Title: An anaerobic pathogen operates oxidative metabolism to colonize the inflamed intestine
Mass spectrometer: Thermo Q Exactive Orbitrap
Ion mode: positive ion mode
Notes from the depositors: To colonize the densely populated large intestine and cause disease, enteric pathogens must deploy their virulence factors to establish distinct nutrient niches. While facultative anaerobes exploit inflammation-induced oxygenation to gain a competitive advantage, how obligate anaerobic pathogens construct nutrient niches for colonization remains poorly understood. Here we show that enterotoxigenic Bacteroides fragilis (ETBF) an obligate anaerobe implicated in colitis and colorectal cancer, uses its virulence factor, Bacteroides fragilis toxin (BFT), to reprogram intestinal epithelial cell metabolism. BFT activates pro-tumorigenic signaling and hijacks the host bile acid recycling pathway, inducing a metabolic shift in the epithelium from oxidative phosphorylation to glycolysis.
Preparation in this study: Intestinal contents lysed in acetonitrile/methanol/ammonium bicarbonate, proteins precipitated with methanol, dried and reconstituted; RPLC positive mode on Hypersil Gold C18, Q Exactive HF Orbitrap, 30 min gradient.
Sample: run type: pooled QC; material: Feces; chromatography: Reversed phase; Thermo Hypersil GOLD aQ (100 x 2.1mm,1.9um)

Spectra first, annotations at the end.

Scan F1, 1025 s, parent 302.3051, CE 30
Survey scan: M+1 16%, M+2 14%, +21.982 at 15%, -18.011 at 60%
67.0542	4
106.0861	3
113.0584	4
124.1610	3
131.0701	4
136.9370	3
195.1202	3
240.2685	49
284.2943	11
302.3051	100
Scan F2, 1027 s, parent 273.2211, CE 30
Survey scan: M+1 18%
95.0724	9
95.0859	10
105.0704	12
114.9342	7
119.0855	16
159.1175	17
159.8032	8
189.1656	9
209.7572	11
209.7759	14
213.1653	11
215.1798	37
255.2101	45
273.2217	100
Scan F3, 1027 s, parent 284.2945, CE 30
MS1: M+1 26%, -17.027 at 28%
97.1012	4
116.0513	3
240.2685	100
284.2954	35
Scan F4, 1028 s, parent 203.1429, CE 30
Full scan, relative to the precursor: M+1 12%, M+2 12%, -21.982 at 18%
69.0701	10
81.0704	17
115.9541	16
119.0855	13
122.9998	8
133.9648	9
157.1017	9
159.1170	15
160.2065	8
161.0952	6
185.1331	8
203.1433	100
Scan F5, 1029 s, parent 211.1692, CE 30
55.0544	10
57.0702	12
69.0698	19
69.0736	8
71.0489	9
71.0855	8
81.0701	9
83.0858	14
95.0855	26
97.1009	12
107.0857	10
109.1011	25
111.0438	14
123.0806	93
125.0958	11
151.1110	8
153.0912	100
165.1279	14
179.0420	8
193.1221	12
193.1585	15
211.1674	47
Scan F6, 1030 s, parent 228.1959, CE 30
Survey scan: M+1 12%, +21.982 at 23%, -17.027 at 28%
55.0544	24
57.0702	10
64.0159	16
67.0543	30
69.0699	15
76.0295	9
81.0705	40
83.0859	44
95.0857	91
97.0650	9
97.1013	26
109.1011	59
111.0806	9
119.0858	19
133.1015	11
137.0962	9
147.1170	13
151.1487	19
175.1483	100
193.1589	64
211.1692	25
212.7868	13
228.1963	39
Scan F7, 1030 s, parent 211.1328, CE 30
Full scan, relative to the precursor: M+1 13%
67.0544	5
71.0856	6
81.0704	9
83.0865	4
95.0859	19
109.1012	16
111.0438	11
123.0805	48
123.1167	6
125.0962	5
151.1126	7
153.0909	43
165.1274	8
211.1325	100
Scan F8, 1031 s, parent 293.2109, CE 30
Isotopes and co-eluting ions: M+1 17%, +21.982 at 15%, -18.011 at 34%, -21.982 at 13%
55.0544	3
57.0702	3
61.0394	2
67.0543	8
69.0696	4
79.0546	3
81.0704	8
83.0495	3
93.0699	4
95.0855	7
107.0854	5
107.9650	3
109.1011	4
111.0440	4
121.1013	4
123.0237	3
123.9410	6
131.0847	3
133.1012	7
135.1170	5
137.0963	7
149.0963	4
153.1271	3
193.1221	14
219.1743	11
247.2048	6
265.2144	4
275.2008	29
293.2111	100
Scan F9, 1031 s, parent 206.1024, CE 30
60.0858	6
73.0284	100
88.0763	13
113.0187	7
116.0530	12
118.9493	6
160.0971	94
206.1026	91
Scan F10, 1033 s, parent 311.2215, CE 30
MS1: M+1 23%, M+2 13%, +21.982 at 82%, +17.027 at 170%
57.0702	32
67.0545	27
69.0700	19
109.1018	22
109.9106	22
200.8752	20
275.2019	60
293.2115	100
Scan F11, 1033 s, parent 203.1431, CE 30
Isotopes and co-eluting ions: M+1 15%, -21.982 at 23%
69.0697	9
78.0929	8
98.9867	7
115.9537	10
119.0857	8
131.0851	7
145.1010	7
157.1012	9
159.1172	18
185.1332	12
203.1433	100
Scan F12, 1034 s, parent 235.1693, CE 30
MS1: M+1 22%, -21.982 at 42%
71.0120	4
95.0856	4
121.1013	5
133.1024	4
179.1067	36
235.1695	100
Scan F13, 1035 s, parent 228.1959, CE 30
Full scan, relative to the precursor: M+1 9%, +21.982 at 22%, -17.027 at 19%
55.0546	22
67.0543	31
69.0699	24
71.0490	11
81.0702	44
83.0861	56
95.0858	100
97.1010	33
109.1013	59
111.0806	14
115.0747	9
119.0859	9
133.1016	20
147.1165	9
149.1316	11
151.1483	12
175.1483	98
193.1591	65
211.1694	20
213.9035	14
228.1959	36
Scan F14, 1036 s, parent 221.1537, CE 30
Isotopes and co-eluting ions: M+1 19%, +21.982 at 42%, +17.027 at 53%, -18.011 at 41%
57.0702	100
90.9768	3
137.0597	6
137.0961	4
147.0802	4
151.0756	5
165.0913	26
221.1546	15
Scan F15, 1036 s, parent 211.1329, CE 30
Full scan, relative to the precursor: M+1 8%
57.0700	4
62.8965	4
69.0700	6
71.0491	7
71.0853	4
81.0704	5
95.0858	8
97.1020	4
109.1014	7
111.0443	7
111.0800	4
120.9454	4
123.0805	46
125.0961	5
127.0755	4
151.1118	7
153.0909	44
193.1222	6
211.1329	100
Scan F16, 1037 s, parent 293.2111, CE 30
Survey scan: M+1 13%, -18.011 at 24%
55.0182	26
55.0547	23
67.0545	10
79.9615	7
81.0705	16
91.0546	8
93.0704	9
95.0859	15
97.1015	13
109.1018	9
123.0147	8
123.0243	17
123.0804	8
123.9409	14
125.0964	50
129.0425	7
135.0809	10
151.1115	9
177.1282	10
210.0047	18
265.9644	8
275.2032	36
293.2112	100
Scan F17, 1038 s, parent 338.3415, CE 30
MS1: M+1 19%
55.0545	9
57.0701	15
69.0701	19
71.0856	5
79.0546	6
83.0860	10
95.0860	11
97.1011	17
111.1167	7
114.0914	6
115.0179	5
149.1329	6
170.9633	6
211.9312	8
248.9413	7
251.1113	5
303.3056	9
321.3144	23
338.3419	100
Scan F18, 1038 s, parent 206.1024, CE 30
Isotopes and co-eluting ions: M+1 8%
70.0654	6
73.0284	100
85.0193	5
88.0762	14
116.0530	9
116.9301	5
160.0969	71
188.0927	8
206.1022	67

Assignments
F1 (302.3051): Composition C18H40NO2+; not identified further. (p = 1.00).
Peak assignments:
  67.0542 = C5H7+
  106.0861 = C4H12NO2+
  240.2685 = C16H34N+ (loss of C2H6O2)
  284.2943 = C18H38NO+ (loss of H2O)
  302.3051 = C18H40NO2+ (precursor)
F2 (273.2211): Composition C19H29O+; not identified further.
Peak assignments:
  95.0859 = C7H11+
  105.0704 = C8H9+
  119.0855 = C9H11+
  159.1175 = C12H15+
  215.1798 = C16H23+ (loss of C3H6O)
  255.2101 = C19H27+ (loss of H2O)
  273.2217 = C19H29O+ (precursor)
F3 (284.2945): Composition C18H38NO+; not identified further. (p = 1.00).
Peak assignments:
  97.1012 = C7H13+
  240.2685 = C16H34N+ (loss of C2H4O)
  284.2954 = C18H38NO+ (precursor)
F4 (203.1429): Composition C14H19O+; not identified further.
Peak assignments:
  69.0701 = C5H9+
  81.0704 = C6H9+
  119.0855 = C9H11+ (loss of C5H8O)
  157.1017 = C12H13+ (loss of C2H6O)
  159.1170 = C12H15+ (loss of C2H4O)
  161.0952 = C11H13O+ (loss of C3H6)
  185.1331 = C14H17+ (loss of H2O)
  203.1433 = C14H19O+ (precursor)
F5 (211.1692): Composition C13H23O2+; not identified further.
Peak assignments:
  55.0544 = C4H7+
  57.0702 = C4H9+
  69.0698 = C5H9+
  71.0489 = C4H7O+
  71.0855 = C5H11+
  81.0701 = C6H9+
  83.0858 = C6H11+
  95.0855 = C7H11+
  97.1009 = C7H13+
  107.0857 = C8H11+
  109.1011 = C8H13+
  111.0438 = C6H7O2+
  123.0806 = C8H11O+ (loss of C5H12O)
  125.0958 = C8H13O+ (loss of C5H10O)
  151.1110 = C10H15O+ (loss of C3H8O)
  153.0912 = C9H13O2+ (loss of C4H10)
  165.1279 = C11H17O+ (loss of C2H6O)
  193.1585 = C13H21O+ (loss of H2O)
  211.1674 = C13H23O2+ (precursor)
F6 (228.1959): Composition C13H26NO2+; not identified further. Class: Fatty Acyls. (p = 1.00).
Peak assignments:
  55.0544 = C4H7+
  57.0702 = C4H9+
  67.0543 = C5H7+
  69.0699 = C5H9+
  81.0705 = C6H9+
  83.0859 = C6H11+
  95.0857 = C7H11+
  97.0650 = C6H9O+
  97.1013 = C7H13+
  109.1011 = C8H13+
  111.0806 = C7H11O+
  119.0858 = C9H11+
  133.1015 = C10H13+ (loss of C3H13NO2)
  147.1170 = C11H15+ (loss of C2H11NO2)
  151.1487 = C11H19+ (loss of C2H7NO2)
  175.1483 = C13H19+ (loss of 2 H2O + NH3)
  193.1589 = C13H21O+ (loss of H2O + NH3)
  211.1692 = C13H23O2+ (loss of NH3)
  228.1963 = C13H26NO2+ (precursor)
F7 (211.1328): Composition C12H19O3+; not identified further.
Peak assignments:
  67.0544 = C5H7+
  71.0856 = C5H11+
  81.0704 = C6H9+
  83.0865 = C6H11+
  95.0859 = C7H11+
  109.1012 = C8H13+
  111.0438 = C6H7O2+
  123.0805 = C8H11O+ (loss of C4H8O2)
  123.1167 = C9H15+ (loss of C3H4O3)
  125.0962 = C8H13O+ (loss of C4H6O2)
  151.1126 = C10H15O+ (loss of C2H4O2)
  153.0909 = C9H13O2+ (loss of C3H6O)
  165.1274 = C11H17O+ (loss of CH2O2)
  211.1325 = C12H19O3+ (precursor)
F8 (293.2109): Composition C18H29O3+; not identified further.
Peak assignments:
  55.0544 = C4H7+
  57.0702 = C4H9+
  67.0543 = C5H7+
  69.0696 = C5H9+
  79.0546 = C6H7+
  81.0704 = C6H9+
  83.0495 = C5H7O+
  93.0699 = C7H9+
  95.0855 = C7H11+
  107.0854 = C8H11+
  109.1011 = C8H13+
  111.0440 = C6H7O2+
  121.1013 = C9H13+
  131.0847 = C10H11+
  133.1012 = C10H13+
  135.1170 = C10H15+
  137.0963 = C9H13O+
  149.0963 = C10H13O+
  153.1271 = C10H17O+
  193.1221 = C12H17O2+
  219.1743 = C15H23O+ (loss of C3H6O2)
  275.2008 = C18H27O2+ (loss of H2O)
  293.2111 = C18H29O3+ (precursor)
F9 (206.1024): Ion C8H16NO5+, likely [M+H]+ of C8H15NO5; structure open. Class: Carboxylic acids and derivatives. (p = 0.87).
Chance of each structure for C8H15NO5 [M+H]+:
  O=COCCN(CCO)CCOC=O (in silico) (0.12)
  something else (0.88)
Peak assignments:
  73.0284 = C3H5O2+
  88.0763 = C4H10NO+
  160.0971 = C7H14NO3+ (loss of CH2O2)
  206.1026 = C8H16NO5+ (precursor)
F10 (311.2215): Composition C18H31O4+; not identified further. (p = 0.98).
Peak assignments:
  57.0702 = C4H9+
  67.0545 = C5H7+
  69.0700 = C5H9+
  109.1018 = C8H13+
  293.2115 = C18H29O3+ (loss of H2O)
F11 (203.1431): Composition C14H19O+; not identified further.
Peak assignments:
  69.0697 = C5H9+
  119.0857 = C9H11+ (loss of C5H8O)
  131.0851 = C10H11+ (loss of C4H8O)
  145.1010 = C11H13+ (loss of C3H6O)
  157.1012 = C12H13+ (loss of C2H6O)
  159.1172 = C12H15+ (loss of C2H4O)
  185.1332 = C14H17+ (loss of H2O)
  203.1433 = C14H19O+ (precursor)
F12 (235.1693): Composition C15H23O2+; not identified further. (p = 0.99).
Peak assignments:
  71.0120 = C3H3O2+
  95.0856 = C7H11+
  121.1013 = C9H13+
  179.1067 = C11H15O2+ (loss of C4H8)
  235.1695 = C15H23O2+ (precursor)
F13 (228.1959): Composition C13H26NO2+; not identified further. Class: Fatty Acyls. (p = 1.00).
Peak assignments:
  55.0546 = C4H7+
  67.0543 = C5H7+
  69.0699 = C5H9+
  71.0490 = C4H7O+
  81.0702 = C6H9+
  83.0861 = C6H11+
  95.0858 = C7H11+
  97.1010 = C7H13+
  109.1013 = C8H13+
  111.0806 = C7H11O+
  115.0747 = C6H11O2+
  119.0859 = C9H11+
  133.1016 = C10H13+ (loss of C3H13NO2)
  147.1165 = C11H15+ (loss of C2H11NO2)
  149.1316 = C11H17+ (loss of C2H9NO2)
  151.1483 = C11H19+ (loss of C2H7NO2)
  175.1483 = C13H19+ (loss of 2 H2O + NH3)
  193.1591 = C13H21O+ (loss of H2O + NH3)
  211.1694 = C13H23O2+ (loss of NH3)
  228.1959 = C13H26NO2+ (precursor)
F14 (221.1537): Composition C14H21O2+; not identified further. Class: Prenol lipids. (p = 1.00).
Peak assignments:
  57.0702 = C4H9+
  137.0597 = C8H9O2+ (loss of C6H12)
  137.0961 = C9H13O+ (loss of C5H8O)
  151.0756 = C9H11O2+ (loss of C5H10)
  165.0913 = C10H13O2+ (loss of C4H8)
  221.1546 = C14H21O2+ (precursor)
F15 (211.1329): Composition C12H19O3+; not identified further. (p = 1.00).
Peak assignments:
  57.0700 = C4H9+
  69.0700 = C5H9+
  71.0491 = C4H7O+
  71.0853 = C5H11+
  81.0704 = C6H9+
  95.0858 = C7H11+
  97.1020 = C7H13+
  109.1014 = C8H13+
  111.0443 = C6H7O2+
  111.0800 = C7H11O+
  123.0805 = C8H11O+ (loss of C4H8O2)
  125.0961 = C8H13O+ (loss of C4H6O2)
  127.0755 = C7H11O2+ (loss of C5H8O)
  151.1118 = C10H15O+ (loss of C2H4O2)
  153.0909 = C9H13O2+ (loss of C3H6O)
  193.1222 = C12H17O2+ (loss of H2O)
  211.1329 = C12H19O3+ (precursor)
F16 (293.2111): Composition C18H29O3+; not identified further.
Peak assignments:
  55.0182 = C3H3O+
  55.0547 = C4H7+
  67.0545 = C5H7+
  81.0705 = C6H9+
  91.0546 = C7H7+
  93.0704 = C7H9+
  95.0859 = C7H11+
  97.1015 = C7H13+
  109.1018 = C8H13+
  123.0804 = C8H11O+
  125.0964 = C8H13O+
  135.0809 = C9H11O+
  151.1115 = C10H15O+
  177.1282 = C12H17O+
  293.2112 = C18H29O3+ (precursor)
F17 (338.3415): Composition C22H44NO+; not identified further.
Peak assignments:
  55.0545 = C4H7+
  57.0701 = C4H9+
  69.0701 = C5H9+
  71.0856 = C5H11+
  79.0546 = C6H7+
  83.0860 = C6H11+
  95.0860 = C7H11+
  97.1011 = C7H13+
  111.1167 = C8H15+
  114.0914 = C6H12NO+
  149.1329 = C11H17+
  303.3056 = C22H39+ (loss of H2O + NH3)
  321.3144 = C22H41O+ (loss of NH3)
  338.3419 = C22H44NO+ (precursor)
F18 (206.1024): Ion C8H16NO5+, likely [M+H]+ of C8H15NO5; structure open. Class: Carboxylic acids and derivatives.
Chance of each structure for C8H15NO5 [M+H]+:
  O=COCCN(CCO)CCOC=O (in silico) (0.12)
  something else (0.88)
Peak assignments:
  70.0654 = C4H8N+
  73.0284 = C3H5O2+
  88.0762 = C4H10NO+
  160.0969 = C7H14NO3+ (loss of CH2O2)
  188.0927 = C8H14NO4+ (loss of H2O)
  206.1022 = C8H16NO5+ (precursor)
